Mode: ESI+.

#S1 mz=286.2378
**50-100%** 62.0603 [C2H8NO+]
**20-50%** 268.2272
**5-20%** 95.0821	81.0694 [C6H9+]	67.0545 [C5H7+]	109.0972	189.1638 [C14H21+]
**0-5%** 251.2006 [C16H27O2+]	91.0516	250.2164	123.1141	55.0547	69.0701	93.0665	107.0808	133.1002	118.1170	121.0987
Ion C16H32NO3+, likely [M+H]+ of C16H31NO3; structure open. Class: Organonitrogen compounds. Eluted at 12.0 min.

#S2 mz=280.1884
**50-100%** 280.1885 [C14H27NNaO3+ (precursor)]	118.0617 [C6H9NNa+]
**5-20%** 85.0272 [C4H5O2+]	140.1434 [C9H18N+]	257.1060
**0-5%** 120.0782 [C6H11NNa+]	160.0757	239.0955	130.0643	56.9652	69.0701	69.0337	275.1165	127.0371	97.0243
Ion C14H27NNaO3+, likely [M+Na]+ of C14H27NO3; structure open. This ion alone may not settle the call. Eluted at 11.6 min.

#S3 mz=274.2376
**50-100%** 62.0603 [C2H8NO+]	256.2271 [C15H30NO2+]
**20-50%** 144.0445
**5-20%** 140.0965	239.2006 [C15H27O2+]	55.0546 [C4H7+]	69.0701 [C5H9+]	95.0821	84.0796 [C5H10N+]
**0-5%** 127.0848	97.0970	83.0850 [C6H11+]	274.2379 [C15H32NO3+ (precursor)]	81.0693 [C6H9+]	83.0486 [C5H7O+]	238.2164	162.0551	121.0985
Ion C15H32NO3+, likely [M+H]+ of C15H31NO3; structure open. Eluted at 11.8 min.
Possible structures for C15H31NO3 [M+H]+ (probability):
- CCCCCCCCCCC(O)CC(=O)NCCO (in silico) (0.09)
- O=C(CCCCCCCCCCCCO)NCCO (in silico) (0.09)
- other (0.82)

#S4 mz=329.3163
**50-100%** 329.3161 [C19H41N2O2+ (precursor)]
**20-50%** 142.1590 [C9H20N+]	170.1539 [C10H20NO+]
**5-20%** 128.1414	69.0700 [C5H9+]
**0-5%** 72.0445 [C3H6NO+]	188.1644 [C10H22NO2+]	71.0856 [C5H11+]	86.0952 [C5H12N+]	136.0618	60.0447 [C2H6NO+]	111.1126	57.0702 [C4H9+]	311.3056	146.1541 [C8H20NO+]	62.0603 [C2H8NO+]	55.0546	72.0809
Ion C19H41N2O2+, likely [M+H]+ of C19H40N2O2; structure open. Eluted at 11.5 min.

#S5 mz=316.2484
**50-100%** 62.0604 [C2H8NO+]
**20-50%** 280.2272
**5-20%** 298.2378	81.0693 [C6H9+]	238.1802 [C14H24NO2+]	93.0665	135.1159 [C10H15+]	95.0821	256.1907 [C14H26NO3+]	219.1745 [C15H23O+]	201.1637 [C15H21+]	121.0985	316.2483 [C17H34NO4+ (precursor)]	109.0973	85.0636 [C5H9O+]	67.0545 [C5H7+]	79.0543 [C6H7+]	107.0809
Composition C17H34NO4+; not identified further. Eluted at 10.9 min.

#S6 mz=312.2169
**50-100%** 85.0272 [C4H5O2+]
**20-50%** 312.2169 [C17H30NO4+ (precursor)]
**5-20%** 60.0811 [C3H10N+]	62.0604 [C2H8NO+]	67.0545 [C5H7+]	109.0972	133.1003 [C10H13+]	253.1434 [C14H21O4+]	294.2429
**0-5%** 151.1119 [C10H15O+]	81.0694 [C6H9+]	276.1573	107.0809	144.1020	84.0796	86.0588	95.0821	105.0653
CAR 10:2, C17H29NO4, [M+H]+; acylcarnitine by its class-specific fragments. Eluted at 11.1 min.

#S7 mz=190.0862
**50-100%** 130.0643 [C9H8N+]	144.0809 [C10H10N+]
**20-50%** 172.0757 [C11H10NO+]	118.0617
**5-20%** 190.0863 [C11H12NO2+ (precursor)]
**0-5%** 160.0757	143.0731	117.0665	73.0286	132.0798
Ion C11H12NO2+, likely [M+H]+ of C11H11NO2; structure open. Class: Indoles and derivatives. Eluted at 11.8 min.
Possible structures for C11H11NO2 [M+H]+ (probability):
- 2-hydroxy-3-(1H-indol-3-yl)propanal, O=CC(O)Cc1c[nH]c2ccccc12 (0.13)
- 2-hydroxy-3-(1H-indol-2-yl)propanal, O=CC(O)Cc1cc2ccccc2[nH]1 (0.05)
- other (0.82)

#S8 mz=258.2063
**50-100%** 62.0603 [C2H8NO+]
**20-50%** 240.1958 [C14H26NO2+]
**5-20%** 258.2065 [C14H28NO3+ (precursor)]	57.0339 [C3H5O+]	241.1798 [C14H25O3+]	95.0821	215.1642 [C12H23O3+]
**0-5%** 109.0972	161.1325	81.0693	107.0808	97.0969	151.1482	69.0701	55.0546	85.0636
Ion C14H28NO3+, likely [M+H]+ of C14H27NO3; structure open. Class: Organonitrogen compounds. Eluted at 11.4 min.
Possible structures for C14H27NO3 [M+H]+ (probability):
- CCC(=O)CCCCCCCCC(=O)NCCO (in silico) (0.15)
- CC(=O)CCCCCCCCCC(=O)NCCO (in silico) (0.04)
- other (0.81)

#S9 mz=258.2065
**50-100%** 62.0604 [C2H8NO+]
**20-50%** 240.1959 [C14H26NO2+]	258.2065 [C14H28NO3+ (precursor)]
**5-20%** 95.0821	81.0693 [C6H9+]	161.1326 [C12H17+]	67.0545 [C5H7+]
**0-5%** 85.0636 [C5H9O+]	119.0831	179.1431 [C12H19O+]	100.0714	93.0665	69.0701 [C5H9+]	55.0546	133.1002	241.1798	97.0606	105.0653
Ion C14H28NO3+, likely [M+H]+ of C14H27NO3; structure open. Eluted at 10.8 min.
Possible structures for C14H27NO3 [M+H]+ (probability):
- CCC(=O)CCCCCCCCC(=O)NCCO (in silico) (0.15)
- CC(=O)CCCCCCCCCC(=O)NCCO (in silico) (0.04)
- other (0.81)

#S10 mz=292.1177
**50-100%** 130.0643 [C9H8N+]
**5-20%** 274.0975	160.0631	274.2166
**0-5%** 85.0272 [C4H5O2+]	161.0710	132.0435 [C8H6NO+]	247.0866	70.0653	146.0601	264.1132	112.0717	153.1274
Composition C15H18NO5+; not identified further. Eluted at 11.1 min.
Possible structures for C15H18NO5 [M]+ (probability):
- 2-(hydroxymethyl)-6-isoquinolin-2-ium-2-yloxane-3,4,5-triol, OCC1OC([n+]2ccc3ccccc3c2)C(O)C(O)C1O (0.20)
- OCC1OC([n+]2cccc3ccccc32)C(O)C(O)C1O (in silico) (0.03)
- other (0.77)

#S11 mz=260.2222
**50-100%** 62.0603 [C2H8NO+]	242.2113 [C14H28NO2+]
**20-50%** 76.0394 [C2H6NO2+]
**5-20%** 83.0849 [C6H11+]	69.0701 [C5H9+]	225.1848 [C14H25O2+]	55.0546 [C4H7+]	81.0693 [C6H9+]	224.2010 [C14H26NO+]
**0-5%** 97.0969	95.0820	67.0544 [C5H7+]	93.0665	121.0985	107.0809	163.1480	149.1326	57.0702
Ion C14H30NO3+, likely [M+H]+ of C14H29NO3; structure open. Class: Organonitrogen compounds. Eluted at 11.2 min.
Possible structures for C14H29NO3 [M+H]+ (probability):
- O=C(CCCCCCCCCCCO)NCCO (in silico) (0.06)
- CCCCCCCCCC(O)CC(=O)NCCO (in silico) (0.05)
- other (0.89)

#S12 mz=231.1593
**50-100%** 135.1159 [C10H15+]	153.1275 [C10H17O+]
**20-50%** 100.0713	93.0665	195.1381 [C12H19O2+]	213.1486 [C12H21O3+]	95.0821	81.0694 [C6H9+]	109.0973	129.0528
**5-20%** 101.0739	107.0808	71.0493 [C4H7O+]	67.0545 [C5H7+]	79.0543 [C6H7+]	69.0701 [C5H9+]	111.0400	177.1276 [C12H17O+]
Ion C12H23O4+, likely [M+H]+ of C12H22O4; structure open. Eluted at 10.7 min.

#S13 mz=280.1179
**50-100%** 118.0617
**5-20%** 85.0272 [C4H5O2+]	177.0740	160.0758 [C10H10NO+]	280.1165 [C14H18NO5+ (precursor)]	130.0643 [C9H8N+]
**0-5%** 176.0706 [C10H10NO2+]	62.0603 [C2H8NO+]	69.0337
Composition C14H18NO5+; not identified further. Eluted at 11.1 min.

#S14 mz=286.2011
**50-100%** 76.0394 [C2H6NO2+]	175.1481 [C13H19+]	95.0820
**20-50%** 193.1587 [C13H21O+]	109.0972	268.1907 [C15H26NO3+]	81.0693 [C6H9+]	67.0545 [C5H7+]	133.1002 [C10H13+]
**5-20%** 105.0653	119.0829	93.0665	69.0701 [C5H9+]	107.0808	86.0588 [C4H8NO+]	91.0517	121.0985	147.1168 [C11H15+]
Composition C15H28NO4+; not identified further. Class: Carboxylic acids and derivatives. Eluted at 11.6 min.

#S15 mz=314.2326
**50-100%** 85.0272 [C4H5O2+]
**20-50%** 314.2326 [C17H32NO4+ (precursor)]	255.1592
**5-20%** 60.0811 [C3H10N+]	153.1275 [C10H17O+]
**0-5%** 69.0701	73.0286	62.0604	171.1380	144.1020
Composition C17H32NO4+; not identified further. Class: Fatty Acyls. Eluted at 11.6 min.

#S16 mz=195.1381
**50-100%** 135.1159 [C10H15+]	93.0665	195.1380 [C12H19O2+ (precursor)]
**20-50%** 81.0693 [C6H9+]	95.0821	136.0475	79.0543 [C6H7+]	177.1275 [C12H17O+]	107.0809	89.0578	149.1326 [C11H17+]
**5-20%** 67.0545 [C5H7+]	121.0986	135.0431	69.0701 [C5H9+]	153.1274 [C10H17O+]	133.1003 [C10H13+]	159.1169 [C12H15+]
Composition C12H19O2+; not identified further. Eluted at 10.7 min.

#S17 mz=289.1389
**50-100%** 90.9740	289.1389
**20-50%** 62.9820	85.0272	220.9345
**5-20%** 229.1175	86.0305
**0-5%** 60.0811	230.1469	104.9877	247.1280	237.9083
Unassigned. Eluted at 10.9 min.

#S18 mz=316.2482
**50-100%** 62.0604 [C2H8NO+]
**20-50%** 280.2272	298.2378
**5-20%** 95.0821	81.0693 [C6H9+]	93.0665	204.0517	67.0545 [C5H7+]	121.0986	201.1637 [C15H21+]	109.0973	135.1159 [C10H15+]	106.0452	107.0808	316.2483 [C17H34NO4+ (precursor)]	105.0653	219.1745 [C15H23O+]	79.0543 [C6H7+]
Composition C17H34NO4+; not identified further. Eluted at 11.2 min.

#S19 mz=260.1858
**50-100%** 242.1751 [C13H24NO3+]
**20-50%** 224.1646 [C13H22NO2+]	62.0604 [C2H8NO+]
**5-20%** 69.0701 [C5H9+]	118.0617	152.1435 [C10H18N+]	143.0605	135.1158 [C10H15+]
**0-5%** 93.0665	107.0808	242.2113	243.1590	196.1698	95.0821	97.0606	260.1855 [C13H26NO4+ (precursor)]	83.0850	86.0952
Composition C13H26NO4+; not identified further. Eluted at 10.5 min.

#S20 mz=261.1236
**50-100%** 160.0394 [C9H6NO2+]	219.1130 [C12H15N2O2+]
**20-50%** 202.0863 [C12H12NO2+]	261.1235 [C14H17N2O3+ (precursor)]
**5-20%** 136.0759 [C8H10NO+]	70.0653 [C4H8N+]	237.9085	217.1225	243.1787	107.0445 [C2H7N2O3+]	114.0881	98.0558	72.0810 [C4H10N+]	84.9585	201.1023 [C12H13N2O+]
**0-5%** 225.1678	146.0601	62.0604
Ion C14H17N2O3+, likely [M+H]+ of C14H16N2O3; structure open. Eluted at 10.5 min.

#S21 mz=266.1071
**50-100%** 180.0339 [C6H6N5S+]	121.0483	62.0604 [C2H8NO+]	69.0701 [C5H9+]	198.0445 [C6H8N5OS+]	266.1071 [C11H16N5OS+ (precursor)]
**20-50%** 248.0965 [C11H14N5S+]	210.0444 [C7H8N5OS+]	152.0567 [C5H6N5O+]	121.0986
**5-20%** 183.0210 [C5H5N5OS+•]	205.1589	187.1482	95.0821	151.0074 [C5H3N4S+]	107.0809	192.0338 [C7H6N5S+]	93.0665
Ion C11H16N5OS+, likely [M+H]+ of C11H15N5OS; structure open. Class: Imidazopyrimidines. Eluted at 10.4 min.
Possible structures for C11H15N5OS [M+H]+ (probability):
- CC(C)=CCNc1nc(S(C)=O)nc2nc[nH]c12 (in silico) (0.21)
- other (0.79)

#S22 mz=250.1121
**50-100%** 182.0496 [C6H8N5S+]	250.1121 [C11H16N5S+ (precursor)]
**20-50%** 69.0701 [C5H9+]
**5-20%** 194.0495 [C7H8N5S+]	134.0452 [C5H4N5+]	165.0230 [C6H5N4S+]
Ion C11H16N5S+, likely [M+H]+ of C11H15N5S; structure open. Eluted at 11.3 min.
Possible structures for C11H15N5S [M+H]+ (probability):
- N-(3-methylbut-2-enyl)-2-methylsulfanyl-7H-purin-6-amine, CSc1nc(NCC=C(C)C)c2[nH]cnc2n1 (0.37)
- other (0.63)

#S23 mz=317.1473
**50-100%** 317.1474 [C15H22N2NaO4+ (precursor)]
**20-50%** 169.0584 [C5H10N2NaO3+]
**5-20%** 300.1208	151.0479 [C5H8N2NaO2+]	152.0319 [C5H7NNaO3+]
**0-5%** 123.0502	124.0352	105.0654 [C3H9N2O2+]	79.0542 [C6H7+]	109.0973	95.0821	91.0516	93.0666	67.0546 [C5H7+]	273.1575	299.1468	58.0655 [C3H8N+]	59.0495 [C3H7O+]
Ion C15H22N2NaO4+, likely [M+Na]+ of C15H22N2O4; structure open. Class: Carboxylic acids and derivatives. Eluted at 11.6 min.

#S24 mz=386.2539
**50-100%** 386.2538 [C20H36NO6+ (precursor)]	85.0272 [C4H5O2+]
**20-50%** 207.1380 [C13H19O2+]
**5-20%** 60.0811 [C3H10N+]	189.1274 [C13H17O+]	161.1326 [C12H17+]	171.1169 [C13H15+]	147.1169 [C11H15+]	118.0617	81.0693 [C6H9+]	95.0821	105.0653	123.0777	309.1694 [C17H25O5+]	91.0516	119.0830	119.0659
**0-5%** 133.1003 [C10H13+]
Lipid: CAR 13:2;O2 (C20H35NO6, [M+H]+). Eluted at 10.8 min.

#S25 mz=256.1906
**50-100%** 62.0603 [C2H8NO+]
**20-50%** 238.1802 [C14H24NO2+]	256.1907 [C14H26NO3+ (precursor)]	232.9283	57.0339 [C3H5O+]
**5-20%** 84.9585	158.9278	176.9384	250.9388	121.0986	123.0777	93.0665	177.1274 [C12H17O+]	95.0820	204.9334	81.0694 [C6H9+]	195.1380 [C12H19O2+]	239.1640 [C14H23O3+]
Composition C14H26NO3+; not identified further. Eluted at 10.9 min.

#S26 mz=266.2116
**50-100%** 62.0603 [C2H8NO+]
**20-50%** 121.0985	205.1587 [C14H21O+]	266.2115 [C16H28NO2+ (precursor)]	93.0665	187.1481 [C14H19+]
**5-20%** 79.0543 [C6H7+]	107.0808	67.0545 [C5H7+]	95.0821	81.0693 [C6H9+]	163.1482 [C12H19+]	109.0972	145.1013 [C11H13+]	177.1638 [C13H21+]	131.0846 [C10H11+]	91.0516	105.0653
N-acylethanolamine; NAE 14:3; C16H27NO2; [M+H]+. The chain is known only by its carbons and double bonds. Eluted at 11.8 min.

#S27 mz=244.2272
**50-100%** 244.2272 [C14H30NO2+ (precursor)]
**20-50%** 198.2217 [C13H28N+]
**5-20%** 128.1416	58.0655 [C3H8N+]	55.0546 [C4H7+]	83.0849 [C6H11+]	212.0819	107.9621	175.0867	62.0604 [C2H8NO+]
**0-5%** 100.0713	114.1245	74.0602 [C3H8NO+]	143.0605	216.1133	90.9741	184.0758	157.0761
Ion C14H30NO2+, likely [M+H]+ of C14H29NO2; structure open. Eluted at 11.0 min.
Possible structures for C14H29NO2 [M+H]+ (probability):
- 2-(undecylamino)propanoic acid, CCCCCCCCCCCNC(C)C(=O)O (0.06)
- CCCCCCCCNC(C(=O)O)C(C)CC (0.04)
- other (0.90)

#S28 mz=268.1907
**50-100%** 76.0394 [C2H6NO2+]	95.0820	175.1482 [C13H19+]	109.0972
**20-50%** 81.0693 [C6H9+]	268.1907 [C15H26NO3+ (precursor)]	193.1587 [C13H21O+]	67.0544 [C5H7+]	222.1852 [C14H24NO+]	133.1002 [C10H13+]	119.0830
**5-20%** 93.0665	250.1801 [C15H24NO2+]	105.0653	107.0808	147.1168 [C11H15+]	136.0618	97.0606
Composition C15H26NO3+; not identified further. Class: Carboxylic acids and derivatives. Eluted at 11.5 min.

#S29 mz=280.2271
**50-100%** 118.0617	280.2273 [C17H30NO2+ (precursor)]	62.0604 [C2H8NO+]
**5-20%** 81.0694 [C6H9+]	85.0272 [C4H5O2+]	93.0666	95.0821	135.1159 [C10H15+]	121.0986	67.0545 [C5H7+]	219.1745 [C15H23O+]	201.1638 [C15H21+]	107.0809	109.0973
**0-5%** 160.0757	98.0558	79.0543 [C6H7+]	130.0643
Level 3: NAE 15:3 | C17H29NO2 | [M+H]+. Eluted at 10.9 min.

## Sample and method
Source: Caenorhabditis elegans
MS platform: Q Exactive HF
Preparation in this study: Methanol extraction of lyophilized worm pellets or spent medium; Vanquish UHPLC, Hypersil GOLD C18, water-acetonitrile with 0.1% formic acid; Q Exactive HF, positive mode, MS2 acquisition.
Study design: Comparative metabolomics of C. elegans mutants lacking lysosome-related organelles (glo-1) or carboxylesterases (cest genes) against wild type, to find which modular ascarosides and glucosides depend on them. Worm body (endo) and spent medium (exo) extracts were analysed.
Sample: genotype: cest-33 mutant; method: positive ion mode; material: spent medium (exo-metabolome)
Project: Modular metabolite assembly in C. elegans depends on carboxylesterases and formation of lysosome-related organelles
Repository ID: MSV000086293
